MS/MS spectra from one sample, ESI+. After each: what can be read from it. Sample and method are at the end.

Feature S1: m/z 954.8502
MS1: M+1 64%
vs, above 60% of base peak: 597.4925 [C39H65O4+] 659.6019 [C43H79O4+]
s, 25-60%: 597.5167 [C39H67NO3+•] 598.4874 [C38H64NO4+] 657.5676 [C42H75NO4+•] 657.5988 658.5823 [C42H76NO4+] 660.5890 954.8444 [precursor]
m, 5-25%: 937.8136
Annotation: Composition C61H112NO6+; not identified further. (p = 0.95). Retention time: 9.4 min. Energy setting: 20.

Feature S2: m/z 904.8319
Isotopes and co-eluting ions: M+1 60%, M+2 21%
vs, above 60% of base peak: 605.5499 [C39H73O4+] 607.5642 [C39H75O4+] 631.5636
s, 25-60%: 575.5032 [C37H67O4+] 603.5328 [C39H71O4+] 604.5333 [C38H70NO4+] 606.5491 [C38H72NO4+] 632.5649 904.8340 [precursor]
m, 5-25%: 576.5054
Annotation: Composition C57H110NO6+; not identified further. (p = 1.00). Retention time: 9.5 min. Energy setting: 20.

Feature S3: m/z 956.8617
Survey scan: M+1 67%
vs, above 60% of base peak: 629.5492 [C41H73O4+]
s, 25-60%: 630.5547 659.5955 [C43H79O4+] 956.8602 [precursor]
m, 5-25%: 601.5223 [C39H69O4+] 631.5585 657.5807 [C43H77O4+] 660.6015
w, below 5%: 658.5841 661.6008
Annotation: Level 3: TG 58:4 | C61H110O6 | [M+NH4]+. Retention time: 9.6 min. Energy setting: 20.

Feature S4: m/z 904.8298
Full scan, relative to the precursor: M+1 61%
vs, above 60% of base peak: 575.5018 [C37H67O4+] 607.5660 [C39H75O4+] 631.5623
s, 25-60%: 576.5120 [C37H68O4+•] 632.5662
m, 5-25%: 263.2370 [C18H31O+] 603.5389 [C39H71O4+] 604.5347 [C38H70NO4+] 608.5736 904.8349 [precursor]
Annotation: Composition C57H110NO6+; not identified further. (p = 1.00). Retention time: 9.6 min. Energy setting: 20.

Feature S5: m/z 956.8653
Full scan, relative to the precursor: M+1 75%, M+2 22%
vs, above 60% of base peak: 599.5021 [C39H67O4+] 659.5906 [C42H77NO4+•] 661.6096
s, 25-60%: 600.5026 629.5490 [C41H73O4+] 660.6121 [C39H82NO6+] 662.6071 [C42H80NO4+] 939.8331 956.8562 [precursor]
m, 5-25%: 660.5794
Annotation: Precursor ion composition C61H114NO6+; no structure assigned. Retention time: 9.7 min. Energy setting: 20.

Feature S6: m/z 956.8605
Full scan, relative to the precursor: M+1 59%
vs, above 60% of base peak: 599.5031 [C39H67O4+] 659.5969 [C43H79O4+] 956.8591 [precursor]
s, 25-60%: 627.5317 628.5359 [C40H70NO4+] 629.5434 [C40H71NO4+•] 660.5958 [C42H78NO4+] 661.6055 [C42H79NO4+•] 939.8497
m, 5-25%: 631.5643 [C41H75O4+]
Annotation: Formula only (level 4): ion C61H114NO6+; adduct uncertain. Retention time: 9.7 min. Energy setting: 20.

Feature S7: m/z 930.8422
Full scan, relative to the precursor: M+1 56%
vs, above 60% of base peak: 601.5217 [C39H69O4+] 629.5557 [C41H73O4+] 631.5619 633.5822 [C41H77O4+] 930.8421 [precursor]
s, 25-60%: 602.5134 [C38H68NO4+] 630.5506 [C40H72NO4+] 634.5810 [C40H76NO4+]
m, 5-25%: 603.5128 635.6124
Annotation: Precursor ion composition C59H112NO6+; no structure assigned. Retention time: 9.7 min. Energy setting: 20.

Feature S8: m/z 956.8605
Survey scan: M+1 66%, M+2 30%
vs, above 60% of base peak: 599.5018 [C39H67O4+] 659.5956 [C43H79O4+] 661.6074 956.8647 [precursor]
s, 25-60%: 600.4971 [C38H66NO4+] 628.5532 [C37H74NO6+] 629.5401 [C40H71NO4+•] 660.5917 [C42H78NO4+]
m, 5-25%: 630.5452 [C40H72NO4+] 940.8384 [C60H110NO6+ (loss of CH4)]
Annotation: Composition C61H114NO6+; not identified further. Likely class: Glycerolipids. (p = 1.00). Retention time: 9.8 min. Energy setting: 20.

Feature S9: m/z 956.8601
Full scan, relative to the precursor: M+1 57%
vs, above 60% of base peak: 599.4919 [C38H65NO4+•] 659.5903 [C42H77NO4+•] 661.6212 956.8671 [precursor]
s, 25-60%: 627.5366 [C41H71O4+] 629.5495 [C41H73O4+] 658.5795 [C42H76NO4+] 660.5960 661.5950 662.6084 [C42H80NO4+]
Annotation: Composition C61H114NO6+; not identified further. (p = 0.95). Retention time: 9.8 min. Energy setting: 20.

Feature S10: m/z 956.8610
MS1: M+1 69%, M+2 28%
vs, above 60% of base peak: 629.5488 [C41H73O4+]
s, 25-60%: 630.5522 659.5972 [C43H79O4+]
m, 5-25%: 601.5211 [C39H69O4+] 602.5213 627.5179 631.5605 657.5834 [C43H77O4+] 660.5926 [C42H78NO4+] 939.8308
Annotation: Composition C61H114NO6+; not identified further. (p = 0.99). Retention time: 9.6 min. Energy setting: 20.

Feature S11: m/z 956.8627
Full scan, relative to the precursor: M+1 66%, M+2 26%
vs, above 60% of base peak: 629.5506 [C41H73O4+]
s, 25-60%: 630.5516 659.5980 [C43H79O4+] 956.8610 [precursor]
m, 5-25%: 601.5255 631.5441 657.5801 [C43H77O4+] 660.5998
w, below 5%: 661.6126 [C43H81O4+] 940.8396 [C60H110NO6+ (loss of CH4)]
Annotation: Composition C61H114NO6+; not identified further. Likely class: Glycerolipids. (p = 0.99). Retention time: 9.6 min. Energy setting: 20.

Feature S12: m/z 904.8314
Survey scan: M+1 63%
vs, above 60% of base peak: 575.5034 [C37H67O4+] 607.5659 [C39H75O4+] 631.5649 [C41H75O4+]
s, 25-60%: 576.5002 [C36H66NO4+] 603.5307 904.8266 [precursor]
m, 5-25%: 604.5362 608.5712 632.5532 632.5798 [C41H76O4+•]
Annotation: Composition C57H110NO6+; not identified further. (p = 1.00). Retention time: 9.6 min. Energy setting: 20.

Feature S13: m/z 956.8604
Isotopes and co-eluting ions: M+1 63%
vs, above 60% of base peak: 629.5501 [C41H73O4+] 659.5988 [C43H79O4+] 956.8586 [precursor]
s, 25-60%: 599.5083 [C39H67O4+] 627.5278 [C40H69NO4+•] 628.5280 [C40H70NO4+] 630.5582 [C41H74O4+•] 631.5576 [C40H73NO4+•] 660.5926 [C42H78NO4+] 661.6047 [C42H79NO4+•]
Annotation: Precursor ion composition C61H114NO6+; no structure assigned. Retention time: 9.7 min. Energy setting: 20.

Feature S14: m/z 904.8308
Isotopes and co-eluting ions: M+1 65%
vs, above 60% of base peak: 605.5494 [C39H73O4+]
s, 25-60%: 577.5186 [C37H69O4+] 603.5330 [C39H71O4+] 606.5507 631.5673 [C41H75O4+] 904.8358 [precursor]
m, 5-25%: 578.5181 [C36H68NO4+] 604.5379 607.5610 632.5681
Annotation: Composition C57H110NO6+; not identified further. (p = 1.00). Retention time: 9.5 min. Energy setting: 20.

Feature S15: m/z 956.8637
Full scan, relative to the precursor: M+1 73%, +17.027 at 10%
vs, above 60% of base peak: 629.5501 [C41H73O4+]
s, 25-60%: 630.5542 659.5996 [C43H79O4+] 956.8641 [precursor]
m, 5-25%: 631.5558 658.5833 [C42H76NO4+] 660.6032
w, below 5%: 629.4431 657.5938 661.6044
Annotation: Level 3: TG 58:4 | C61H110O6 | [M+NH4]+. Only the total of carbons and double bonds is known. Retention time: 9.5 min. Energy setting: 20.

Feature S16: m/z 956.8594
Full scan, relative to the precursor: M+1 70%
vs, above 60% of base peak: 599.5016 [C39H67O4+] 659.5920 660.5986 [C42H78NO4+] 661.6138 [C43H81O4+] 956.8567 [precursor]
s, 25-60%: 261.2202 627.5349 [C41H71O4+] 629.5516 [C41H73O4+] 630.5618 [C41H74O4+•] 940.8367 [C60H110NO6+ (loss of CH4)]
Annotation: The ion is best explained as C61H114NO6+. Retention time: 9.8 min. Energy setting: 20.

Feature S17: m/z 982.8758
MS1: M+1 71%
vs, above 60% of base peak: 599.5157 627.5295 655.5690 [C43H75O4+] 685.6008 [C44H79NO4+•] 687.6304 [C45H83O4+]
s, 25-60%: 600.5042 [C38H66NO4+] 628.5417 [C41H72O4+•] 656.5627 [C42H74NO4+] 686.6150 [C44H80NO4+] 966.8699 [C63H114O6+•]
Annotation: Composition C63H116NO6+; not identified further. (p = 0.96). Retention time: 9.8 min. Energy setting: 20.

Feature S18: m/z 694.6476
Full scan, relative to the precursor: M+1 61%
vs, above 60% of base peak: 397.3825 [C29H49+]
m, 5-25%: 133.0996 147.1119 161.1329 [C12H17+] 162.1383 203.1845 247.2440 [C18H31+] 273.2523 398.3776 [C28H48N+] 398.4025 [C25H52NO2+]
Annotation: C47H84NO2+; most likely C47H80O2 as [M+NH4]+. No structure assigned. (p = 0.98). Retention time: 9.6 min. Energy setting: 20.
Possible structures for C47H80O2 [M+NH4]+ (probability): CCCCCCC=CC=CCCCCCCCC(=O)OC1CCC2(C)C(=CCC3C2CCC2(C)C(C(C)CCC(CC)C(C)C)CCC32)C1: 0.17; SE 29:1/18:2, CCCCCC=CCC=CCCCCCCCC(=O)OC1CCC2(C)C(=CCC3C2CCC2(C)C(C(C)CCC(CC)C(C)C)CCC32)C1: 0.16; CC=C(CCC(C)C1CCC2C3CC=C4CC(OC(=O)CCCCCCCC=CCCCCCCCC)CCC4(C)C3CCC12C)C(C)C: 0.09; CCCCCCCCCC=CCCCCCCCC(=O)OC1CCC2(C)C(=CCC3C2CCC2(C)C(C(C)C=CC(C)C(C)C)CCC32)C1: 0.05; CCCCCCCCCC=CC=CCCCCCC(=O)OC1CCC2(C)C(=CCC3C2CCC2(C)C(C(C)CCC(C)C(C)C)CCC32)C1: 0.04; none of these: 0.49

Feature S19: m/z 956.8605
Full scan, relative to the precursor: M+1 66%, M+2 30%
vs, above 60% of base peak: 599.4974 659.5972 [C43H79O4+] 661.6003 [C42H79NO4+•] 956.8634 [precursor]
s, 25-60%: 600.5112 [C39H68O4+•] 627.5377 [C41H71O4+] 629.5459 660.5947 [C42H78NO4+]
m, 5-25%: 628.5345 [C40H70NO4+] 662.6272
Annotation: Composition C61H114NO6+; not identified further. (p = 1.00). Retention time: 9.8 min. Energy setting: 20.

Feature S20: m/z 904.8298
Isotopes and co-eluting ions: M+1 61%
vs, above 60% of base peak: 575.5027 [C37H67O4+] 607.5619 631.5660 [C41H75O4+]
s, 25-60%: 575.5213 608.5726 632.5610 [C40H74NO4+] 904.8226
m, 5-25%: 576.4890 603.5448 633.5621
Annotation: Composition C57H110NO6+; not identified further. (p = 1.00). Retention time: 9.6 min. Energy setting: 20.

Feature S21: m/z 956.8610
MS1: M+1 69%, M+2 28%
vs, above 60% of base peak: 629.5485 [C41H73O4+]
s, 25-60%: 630.5475 [C40H72NO4+] 659.5939 956.8575 [precursor]
m, 5-25%: 293.2819 601.5176 [C39H69O4+] 631.5735 657.5787 660.5934 [C42H78NO4+] 939.8199
Annotation: Composition C61H114NO6+; not identified further. (p = 0.99). Retention time: 9.6 min. Energy setting: 20.

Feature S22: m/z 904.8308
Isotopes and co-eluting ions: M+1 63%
vs, above 60% of base peak: 605.5492 [C39H73O4+]
s, 25-60%: 577.5154 603.5354 [C39H71O4+] 606.5497 [C38H72NO4+] 631.5663 [C41H75O4+] 904.8307 [precursor]
m, 5-25%: 578.5250 604.5382 632.5698 633.5685
Annotation: Composition C57H110NO6+; not identified further. (p = 1.00). Retention time: 9.5 min. Energy setting: 20.

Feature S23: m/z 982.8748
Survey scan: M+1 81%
vs, above 60% of base peak: 599.5040 [C39H67O4+] 627.5289 655.5631 685.6231 982.8651
s, 25-60%: 628.5316 685.5998 [C44H79NO4+•] 686.6120 [C44H80NO4+] 687.6197 [C44H81NO4+•] 965.8477
Annotation: The ion is best explained as C63H116NO6+. Retention time: 9.7 min. Energy setting: 20.

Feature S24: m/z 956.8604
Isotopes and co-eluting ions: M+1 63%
vs, above 60% of base peak: 627.5309 629.5491 [C41H73O4+] 659.5826 [C42H77NO4+•] 956.8688 [precursor]
s, 25-60%: 630.5497 631.5721 [C41H75O4+] 659.6083 660.5954 [C42H78NO4+]
m, 5-25%: 601.5169 661.5927
Annotation: Composition C61H114NO6+; not identified further. (p = 0.95). Retention time: 9.7 min. Energy setting: 20.

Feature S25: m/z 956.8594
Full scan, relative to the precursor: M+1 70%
vs, above 60% of base peak: 599.4949 [C38H65NO4+•] 659.6000 [C43H79O4+]
s, 25-60%: 600.5040 [C38H66NO4+] 627.5281 [C40H69NO4+•] 629.5435 [C40H71NO4+•] 660.5995 661.6230 662.6149
m, 5-25%: 939.8553 940.8463 [C61H112O6+•]
Annotation: Composition C61H114NO6+; not identified further. Likely class: Glycerolipids. (p = 0.94). Retention time: 9.8 min. Energy setting: 20.

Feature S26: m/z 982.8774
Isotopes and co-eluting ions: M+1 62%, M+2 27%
vs, above 60% of base peak: 655.5554 [C42H73NO4+•] 685.6066 [C44H79NO4+•] 982.8728 [precursor]
s, 25-60%: 261.2237 [C18H29O+] 599.4968 600.5096 [C39H68O4+•] 627.5304 686.6039 965.8469 966.8796
Annotation: Formula only (level 4): ion C63H116NO6+; adduct uncertain. Retention time: 9.7 min. Energy setting: 20.

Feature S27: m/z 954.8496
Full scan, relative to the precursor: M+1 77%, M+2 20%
vs, above 60% of base peak: 597.4899 [C39H65O4+] 657.5788 659.6053 954.8465 [precursor]
s, 25-60%: 261.2206 [C18H29O+] 597.4565 598.4897 658.5807 [C42H76NO4+] 660.5974 [C42H78NO4+] 937.8222 [C61H109O6+ (loss of NH3)]
Annotation: Composition C61H112NO6+; not identified further. Likely class: Glycerolipids. (p = 1.00). Retention time: 9.4 min. Energy setting: 20.

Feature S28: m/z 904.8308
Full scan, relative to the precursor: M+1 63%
vs, above 60% of base peak: 605.5500 [C39H73O4+]
s, 25-60%: 577.5170 [C37H69O4+] 603.5347 [C39H71O4+] 606.5552 631.5633 904.8307 [precursor]
m, 5-25%: 578.5259 603.5104 604.5357 [C38H70NO4+] 632.5667
Annotation: Level 3: TG 54:2 | C57H106O6 | [M+NH4]+. Sum composition; the individual chains are not resolved. Retention time: 9.5 min. Energy setting: 20.

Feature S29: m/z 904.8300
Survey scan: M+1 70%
vs, above 60% of base peak: 575.4890 [C36H65NO4+•] 607.5671 [C39H75O4+] 631.5739
s, 25-60%: 575.5172 576.4955 576.5168 [C37H68O4+•] 608.5593 [C38H74NO4+] 632.5759
m, 5-25%: 603.5285 904.8369 [precursor]
Annotation: Composition C57H110NO6+; not identified further. (p = 0.95). Retention time: 9.6 min. Energy setting: 20.

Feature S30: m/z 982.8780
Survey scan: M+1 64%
vs, above 60% of base peak: 655.5652 [C43H75O4+] 685.6057 [C44H79NO4+•] 687.6243 982.8771 [precursor]
s, 25-60%: 599.5035 [C39H67O4+] 627.5205 [C40H69NO4+•] 627.5439 657.5955 686.6157 965.8524 [C63H113O6+ (loss of NH3)]
Annotation: Composition C63H116NO6+; not identified further. Likely class: Glycerolipids. (p = 0.98). Retention time: 9.7 min. Energy setting: 20.

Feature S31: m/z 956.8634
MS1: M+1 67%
vs, above 60% of base peak: 629.5498 [C41H73O4+] 659.5961 [C43H79O4+] 956.8637 [precursor]
s, 25-60%: 599.4875 627.5103 627.5395 [C41H71O4+] 628.5330 [C40H70NO4+] 630.5544 660.5898 661.6048 [C42H79NO4+•]
Annotation: Composition C61H114NO6+; not identified further. Likely class: Glycerolipids. (p = 0.94). Retention time: 9.7 min. Energy setting: 20.

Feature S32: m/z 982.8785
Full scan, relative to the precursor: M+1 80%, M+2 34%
vs, above 60% of base peak: 599.5045 [C39H67O4+] 627.5334 [C41H71O4+] 685.6158 [C45H81O4+]
s, 25-60%: 628.5406 [C41H72O4+•] 655.5643 [C43H75O4+] 656.5729 [C43H76O4+•] 687.6054 687.6351 [C45H83O4+] 688.6166 965.8591 [C63H113O6+ (loss of NH3)]
Annotation: Composition C63H116NO6+; not identified further. Likely class: Glycerolipids. (p = 0.95). Retention time: 9.8 min. Energy setting: 20.

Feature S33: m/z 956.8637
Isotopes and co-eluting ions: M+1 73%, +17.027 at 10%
vs, above 60% of base peak: 629.5501 [C41H73O4+]
s, 25-60%: 630.5518 659.5947 956.8641 [precursor]
m, 5-25%: 601.5204 [C39H69O4+] 631.5582 [C40H73NO4+•] 657.5855 [C43H77O4+] 660.5960 660.6216 939.8372 [C61H111O6+ (loss of NH3)]
Annotation: Composition C61H114NO6+; not identified further. (p = 0.99). Retention time: 9.6 min. Energy setting: 20.

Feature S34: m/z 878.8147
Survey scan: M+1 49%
vs, above 60% of base peak: 577.5112 [C36H67NO4+•] 605.5513 [C39H73O4+]
s, 25-60%: 579.5336 [C37H71O4+] 606.5469 [C38H72NO4+]
m, 5-25%: 341.2915 577.5464 578.5356 580.5364 607.5302 [C38H71O5+] 878.8205 [precursor]
Annotation: Composition C55H108NO6+; not identified further. (p = 0.99). Retention time: 9.5 min. Energy setting: 20.

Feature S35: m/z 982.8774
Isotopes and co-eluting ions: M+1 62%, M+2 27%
vs, above 60% of base peak: 627.5382 [C41H71O4+] 685.6103 982.8815 [precursor]
s, 25-60%: 599.4902 [C38H65NO4+•] 628.5453 [C41H72O4+•] 655.5618 657.5531 657.5942 686.6179 687.6215 [C44H81NO4+•]
Annotation: Composition C63H116NO6+; not identified further. (p = 0.99). Retention time: 9.7 min. Energy setting: 20.

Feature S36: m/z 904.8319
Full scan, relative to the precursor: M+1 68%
vs, above 60% of base peak: 577.5177 [C37H69O4+] 605.5497 [C39H73O4+] 631.5670 [C41H75O4+]
s, 25-60%: 578.5207 606.5529 632.5662 [C40H74NO4+] 904.8312 [precursor]
m, 5-25%: 603.5313 604.5333 607.5569
Annotation: Composition C57H110NO6+; not identified further. Likely class: Glycerolipids. (p = 1.00). Retention time: 9.4 min. Energy setting: 20.

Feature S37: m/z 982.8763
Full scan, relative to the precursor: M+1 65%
vs, above 60% of base peak: 627.5285 685.6127 [C45H81O4+]
s, 25-60%: 599.5073 [C39H67O4+] 628.5375 655.5704 [C43H75O4+] 657.5630 686.6071 [C44H80NO4+] 687.6192 [C44H81NO4+•] 965.8519 [C63H113O6+ (loss of NH3)] 982.8885 [precursor]
Annotation: Composition C63H116NO6+; not identified further. (p = 0.97). Retention time: 9.7 min. Energy setting: 20.

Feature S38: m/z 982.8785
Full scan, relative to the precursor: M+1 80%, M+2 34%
vs, above 60% of base peak: 599.5042 [C39H67O4+] 627.5352 [C41H71O4+] 655.5546 [C42H73NO4+•] 685.6102 686.6114 [C44H80NO4+] 687.6140 [C44H81NO4+•]
s, 25-60%: 628.5468 [C41H72O4+•] 656.5588 683.5919 687.6353 [C45H83O4+]
Annotation: Composition C63H116NO6+; not identified further. Likely class: Glycerolipids. (p = 0.96). Retention time: 9.8 min. Energy setting: 20.

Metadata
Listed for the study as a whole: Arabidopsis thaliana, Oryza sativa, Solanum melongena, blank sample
Acquired on: Waters XEVO-G2QTOF
Study: A lipidome atlas in MS-DIAL 4 (Plants study)
